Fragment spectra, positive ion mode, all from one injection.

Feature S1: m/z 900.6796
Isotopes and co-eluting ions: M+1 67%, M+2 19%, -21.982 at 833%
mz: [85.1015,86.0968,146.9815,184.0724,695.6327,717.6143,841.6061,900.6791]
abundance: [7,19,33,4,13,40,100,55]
label: ["C6H13+","C5H12N+","C2H5NaO4P+","C10H11NNaO+",null,null,"C49H87NaO7P+ (loss of C3H9N)","C52H96NNaO7P+ precursor"]
Result: C52H96NNaO7P+; most likely C52H96NO7P as [M+Na]+. No structure assigned. Class: Glycerophospholipids. Confidence 0.93. It comes off at 813 s. Collision energy 25.

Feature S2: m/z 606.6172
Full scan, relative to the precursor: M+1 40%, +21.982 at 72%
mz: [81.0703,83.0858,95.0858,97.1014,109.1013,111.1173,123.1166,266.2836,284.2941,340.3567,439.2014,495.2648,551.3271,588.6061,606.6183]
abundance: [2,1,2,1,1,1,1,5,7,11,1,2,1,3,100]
label: ["C6H9+","C6H11+","C7H11+","C7H13+","C8H13+","C8H15+","C9H15+","C18H36N+","C18H38NO+","C22H46NO+",null,null,null,null,"C40H80NO2+ precursor"]
Result: Ion formula C40H80NO2+; adduct and structure open. Class: Sphingolipids. Confidence 0.99. It comes off at 813 s. Collision energy 25.

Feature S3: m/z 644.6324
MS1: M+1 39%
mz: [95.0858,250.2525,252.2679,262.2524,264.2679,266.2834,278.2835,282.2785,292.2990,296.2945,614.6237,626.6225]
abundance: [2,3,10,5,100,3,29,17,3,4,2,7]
label: [null,null,"C17H34N+","C18H32N+","C18H34N+",null,"C19H36N+","C18H36NO+",null,"C19H38NO+",null,"C43H80NO+ (loss of H2O)"]
Result: Fragments are those of a ceramide. Mass fits Cer 18:1;O2/25:1, C43H83NO3, as [M+H-H2O]+. It comes off at 815 s. Collision energy 25.

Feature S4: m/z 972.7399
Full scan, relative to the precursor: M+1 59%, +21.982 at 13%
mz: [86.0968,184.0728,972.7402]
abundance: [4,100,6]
label: [null,"C5H15NO4P+","C58H103NO8P+ precursor"]
Result: C58H103NO8P+; most likely C58H102NO8P as [M+H]+. No structure assigned. Class: Glycerophospholipids. Confidence 1.00. It comes off at 816 s. Collision energy 25.

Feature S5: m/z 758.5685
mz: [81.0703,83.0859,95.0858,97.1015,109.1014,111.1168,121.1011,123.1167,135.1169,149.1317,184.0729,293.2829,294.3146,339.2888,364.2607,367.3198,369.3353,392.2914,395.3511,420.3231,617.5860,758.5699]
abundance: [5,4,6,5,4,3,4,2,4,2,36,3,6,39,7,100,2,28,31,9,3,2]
label: ["C6H9+","C6H11+","C7H11+","C7H13+","C8H13+",null,null,null,null,null,"C5H15NO4P+",null,null,"C21H39O3+","C18H39NO4P+","C23H43O3+",null,"C24H40O4+•","C25H47O3+","C22H47NO4P+",null,"C42H81NO8P+ precursor"]
Result: Best ion formula, uncertain: C42H81NO8P+. It comes off at 817 s. Collision energy 25.

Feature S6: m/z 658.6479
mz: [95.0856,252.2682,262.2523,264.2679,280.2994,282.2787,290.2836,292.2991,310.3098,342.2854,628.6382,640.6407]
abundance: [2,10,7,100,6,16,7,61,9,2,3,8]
label: [null,"C17H34N+","C18H32N+","C18H34N+","C19H38N+","C18H36NO+","C20H36N+",null,"C20H40NO+",null,null,"C44H82NO+ (loss of H2O)"]
Result: C44H84NO2+; most likely C44H85NO3 as [M+H-H2O]+. No structure assigned. Class: Sphingolipids. Confidence 0.99. It comes off at 818 s. Collision energy 25.

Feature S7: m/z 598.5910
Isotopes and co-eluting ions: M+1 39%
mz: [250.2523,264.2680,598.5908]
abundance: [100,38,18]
label: ["C17H32N+","C18H34N+","C41H76NO+ precursor"]
Result: Ion formula C41H76NO+; adduct and structure open. Confidence 0.94. It comes off at 818 s. Collision energy 25.

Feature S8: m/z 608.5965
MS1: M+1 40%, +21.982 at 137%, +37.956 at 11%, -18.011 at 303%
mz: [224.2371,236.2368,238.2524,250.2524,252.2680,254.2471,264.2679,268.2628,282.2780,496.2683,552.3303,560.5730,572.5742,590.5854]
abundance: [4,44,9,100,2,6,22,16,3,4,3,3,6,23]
label: ["C15H30N+","C16H30N+","C16H32N+","C17H32N+",null,"C16H32NO+","C18H34N+","C17H34NO+",null,null,null,null,null,null]
Result: C39H78NO3+; most likely C39H77NO3 as [M+H]+. No structure assigned. Confidence 1.00. It comes off at 820 s. Collision energy 25.

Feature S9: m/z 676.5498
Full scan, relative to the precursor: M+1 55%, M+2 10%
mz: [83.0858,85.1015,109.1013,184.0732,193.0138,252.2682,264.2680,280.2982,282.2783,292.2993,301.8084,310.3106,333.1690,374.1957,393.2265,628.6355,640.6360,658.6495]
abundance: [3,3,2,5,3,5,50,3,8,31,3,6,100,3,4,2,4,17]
label: [null,null,null,null,null,"C17H34N+","C18H34N+",null,null,"C20H38N+",null,"C20H40NO+","C19H25O5+",null,null,null,null,null]
Result: Ion formula C41H74NO6+; adduct and structure open. Class: Benzene and substituted derivatives. Confidence 0.94. It comes off at 820 s. Collision energy 25.

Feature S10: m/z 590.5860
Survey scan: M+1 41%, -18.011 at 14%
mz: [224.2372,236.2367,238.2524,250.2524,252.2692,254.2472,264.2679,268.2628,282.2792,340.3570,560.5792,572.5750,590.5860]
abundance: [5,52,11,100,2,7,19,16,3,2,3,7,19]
label: ["C15H30N+","C16H30N+","C16H32N+","C17H32N+",null,"C16H32NO+","C18H34N+","C17H34NO+",null,null,null,null,"C39H76NO2+ precursor"]
Result: Ion formula C39H76NO2+; adduct and structure open. Confidence 0.99. It comes off at 820 s. Collision energy 25.

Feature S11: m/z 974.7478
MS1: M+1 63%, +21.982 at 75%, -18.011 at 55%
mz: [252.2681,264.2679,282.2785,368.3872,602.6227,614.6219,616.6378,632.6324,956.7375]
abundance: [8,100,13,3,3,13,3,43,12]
label: ["C17H34N+","C18H34N+","C18H36NO+",null,"C41H80NO+","C42H80NO+",null,"C42H82NO2+",null]
Result: Hex2Cer 18:1;O2/24:0, C54H103NO13, [M+H]+ (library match). It comes off at 823 s. Collision energy 25.

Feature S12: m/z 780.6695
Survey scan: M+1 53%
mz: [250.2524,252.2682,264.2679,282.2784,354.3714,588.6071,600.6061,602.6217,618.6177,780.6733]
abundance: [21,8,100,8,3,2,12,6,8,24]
label: ["C17H32N+","C17H34N+","C18H34N+","C18H36NO+",null,null,null,null,"C41H80NO2+","C47H90NO7+ precursor"]
Result: Ion formula C47H90NO7+; adduct and structure open. Confidence 1.00. It comes off at 823 s. Collision energy 25.

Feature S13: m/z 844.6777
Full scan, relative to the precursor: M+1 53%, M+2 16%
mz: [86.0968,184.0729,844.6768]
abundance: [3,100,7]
label: [null,"C5H15NO4P+","C48H95NO8P+ precursor"]
Result: [M+H]+ of PC 40:1, C48H94NO8P (rule-based lipid annotation). It comes off at 825 s. Collision energy 25.

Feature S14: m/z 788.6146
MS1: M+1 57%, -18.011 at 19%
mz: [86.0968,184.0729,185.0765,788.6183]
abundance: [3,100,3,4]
label: [null,"C5H15NO4P+",null,"C44H87NO8P+ precursor"]
Result: PC 36:1, C44H86NO8P, [M+H]+; phosphatidylcholine by its class-specific fragments. It comes off at 826 s. Collision energy 25.

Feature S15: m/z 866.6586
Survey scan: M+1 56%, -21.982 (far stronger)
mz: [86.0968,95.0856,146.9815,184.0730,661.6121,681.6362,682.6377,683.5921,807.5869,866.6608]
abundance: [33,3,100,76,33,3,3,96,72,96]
label: ["C5H12N+",null,"C2H5NaO4P+",null,null,null,null,null,"C45H85NaO8P+ (loss of C3H9N)","C48H94NNaO8P+ precursor"]
Result: [M+Na]+ of PC 40:1, C48H94NO8P. Another ion of the same compound would help confirm this. Confidence 0.93. It comes off at 827 s. Collision energy 25.

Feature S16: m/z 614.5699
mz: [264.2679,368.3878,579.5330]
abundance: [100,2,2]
label: ["C18H34N+",null,null]
Result: Ion formula C37H76NO5+; adduct and structure open. Confidence 0.98. It comes off at 828 s. Collision energy 25.

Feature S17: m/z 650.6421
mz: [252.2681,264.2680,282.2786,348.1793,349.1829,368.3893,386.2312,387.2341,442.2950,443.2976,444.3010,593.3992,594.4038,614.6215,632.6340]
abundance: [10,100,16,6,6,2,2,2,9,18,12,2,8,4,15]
label: ["C17H34N+","C18H34N+","C18H36NO+",null,null,null,null,null,null,null,null,null,null,null,"C42H82NO2+ (loss of H2O)"]
Result: C42H84NO3+; most likely C42H83NO3 as [M+H]+. No structure assigned. Confidence 0.96. It comes off at 829 s. Collision energy 25.

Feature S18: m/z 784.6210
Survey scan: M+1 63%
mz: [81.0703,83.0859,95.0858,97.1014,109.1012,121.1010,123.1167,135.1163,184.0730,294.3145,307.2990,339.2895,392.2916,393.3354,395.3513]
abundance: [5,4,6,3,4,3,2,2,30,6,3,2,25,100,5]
label: ["C6H9+",null,"C7H11+",null,null,null,null,null,"C5H15NO4P+",null,null,null,"C20H43NO4P+","C25H45O3+","C25H47O3+"]
Result: Ion formula C45H87NO7P+; adduct and structure open. Confidence 1.00. It comes off at 829 s. Collision energy 25.

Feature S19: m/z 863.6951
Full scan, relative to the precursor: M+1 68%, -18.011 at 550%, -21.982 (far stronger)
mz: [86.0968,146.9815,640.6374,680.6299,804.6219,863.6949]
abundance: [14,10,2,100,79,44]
label: ["C5H12N+","C2H5NaO4P+",null,"C44H83NNaO2+",null,"C49H97N2NaO6P+ precursor"]
Result: C49H97N2NaO6P+; most likely C49H97N2O6P as [M+Na]+. No structure assigned. Confidence 0.98. It comes off at 829 s. Collision energy 25.

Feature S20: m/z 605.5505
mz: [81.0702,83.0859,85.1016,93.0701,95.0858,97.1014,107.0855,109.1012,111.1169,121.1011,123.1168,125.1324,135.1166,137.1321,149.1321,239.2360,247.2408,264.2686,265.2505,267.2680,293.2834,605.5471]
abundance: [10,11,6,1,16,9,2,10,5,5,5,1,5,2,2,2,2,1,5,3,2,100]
label: ["C6H9+","C6H11+","C6H13+","C7H9+","C7H11+","C7H13+","C8H11+","C8H13+","C8H15+","C9H13+","C9H15+","C9H17+","C10H15+","C10H17+","C11H17+",null,null,null,null,"C18H35O+","C20H37O+","C39H73O4+ precursor"]
Result: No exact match. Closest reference: DG 34:1 ([M+H-H2O]+ 577.5190), shifted by +28.0313 (+C2H4). (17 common, 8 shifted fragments) Ion formula C39H73O4+. The formula is firmer than the structure. It comes off at 830 s. Collision energy 25.

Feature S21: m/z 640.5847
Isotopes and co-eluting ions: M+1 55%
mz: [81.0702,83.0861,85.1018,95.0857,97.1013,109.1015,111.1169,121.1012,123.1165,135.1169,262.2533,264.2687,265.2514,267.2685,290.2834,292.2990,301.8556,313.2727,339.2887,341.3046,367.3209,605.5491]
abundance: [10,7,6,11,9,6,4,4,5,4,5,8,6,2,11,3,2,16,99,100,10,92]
label: ["C6H9+","C6H11+","C6H13+","C7H11+","C7H13+","C8H13+",null,null,"C9H15+","C10H15+","C18H32N+","C18H34N+",null,null,null,null,null,null,"C21H39O3+","C21H41O3+","C23H43O3+","C39H73O4+ (loss of H2O + NH3)"]
Result: DG 18:0_18:1, C39H74O5, [M+NH4]+; diacylglycerol by its class-specific fragments. It comes off at 833 s. Collision energy 25.

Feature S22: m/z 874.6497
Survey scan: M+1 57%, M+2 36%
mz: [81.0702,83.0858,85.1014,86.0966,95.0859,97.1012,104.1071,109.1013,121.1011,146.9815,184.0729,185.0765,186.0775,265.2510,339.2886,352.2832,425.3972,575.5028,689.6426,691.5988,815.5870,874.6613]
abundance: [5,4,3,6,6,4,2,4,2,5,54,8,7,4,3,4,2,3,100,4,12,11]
label: ["C6H9+","C6H11+",null,"C5H12N+","C7H11+","C7H13+",null,"C8H13+",null,null,"C5H15NO4P+",null,null,null,null,null,null,null,"C45H85O4+",null,null,"C48H93NO10P+ precursor"]
Result: C48H93NO10P+; most likely C48H92NO10P as [M+H]+. No structure assigned. Confidence 0.90. It comes off at 837 s. Collision energy 25.

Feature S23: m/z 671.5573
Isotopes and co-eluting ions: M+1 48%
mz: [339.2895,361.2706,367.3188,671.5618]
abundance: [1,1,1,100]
label: ["C21H39O3+","C21H38NaO3+","C21H44NaO3+","C41H76NaO5+ precursor"]
Result: C41H76NaO5+; most likely C41H76O5 as [M+Na]+. No structure assigned. Class: Glycerolipids. Confidence 0.99. It comes off at 838 s. Collision energy 25.

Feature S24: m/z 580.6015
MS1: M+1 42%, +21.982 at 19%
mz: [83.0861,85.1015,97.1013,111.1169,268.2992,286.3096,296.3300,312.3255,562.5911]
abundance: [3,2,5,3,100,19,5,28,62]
label: [null,null,"C7H13+",null,"C18H38N+",null,null,"C20H42NO+","C38H76NO+ (loss of H2O)"]
Result: C38H78NO2+; most likely C38H77NO2 as [M+H]+. No structure assigned. Confidence 0.98. It comes off at 841 s. Collision energy 25.
Structure candidates for C38H77NO2 [M+H]+, most likely first: N-[(2S,3R)-3-hydroxyoctadecan-2-yl]icosanamide, CCCCCCCCCCCCCCCCCCCC(=O)NC(C)C(O)CCCCCCCCCCCCCCC, p=0.29; N-(1-hydroxyoctadecan-2-yl)icosanamide, CCCCCCCCCCCCCCCCCCCC(=O)NC(CO)CCCCCCCCCCCCCCCC, p=0.10; not listed, p=0.61

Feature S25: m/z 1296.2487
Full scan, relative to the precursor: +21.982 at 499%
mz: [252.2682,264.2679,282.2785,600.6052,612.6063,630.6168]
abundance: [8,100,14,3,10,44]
label: ["C17H34N+","C18H34N+","C18H36NO+",null,null,null]
Result: Ion formula C84H163N2O6+; adduct and structure open. Confidence 0.93. It comes off at 843 s. Collision energy 25.

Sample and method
Source: Homo sapiens
Mass spectrometer: ABI Sciex 6600 TripleTOF
Study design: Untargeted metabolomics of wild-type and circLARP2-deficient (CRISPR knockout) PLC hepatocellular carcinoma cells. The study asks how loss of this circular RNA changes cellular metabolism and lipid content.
Run details: genotype: wild type; strain: PLC/PRF/5 (PLC) hepatocellular carcinoma cell line; material: Cultured cells; chromatography: HILIC; ACQUITY UPLC BEH Amide (100 x 2.1mm,1.7um)
Dataset: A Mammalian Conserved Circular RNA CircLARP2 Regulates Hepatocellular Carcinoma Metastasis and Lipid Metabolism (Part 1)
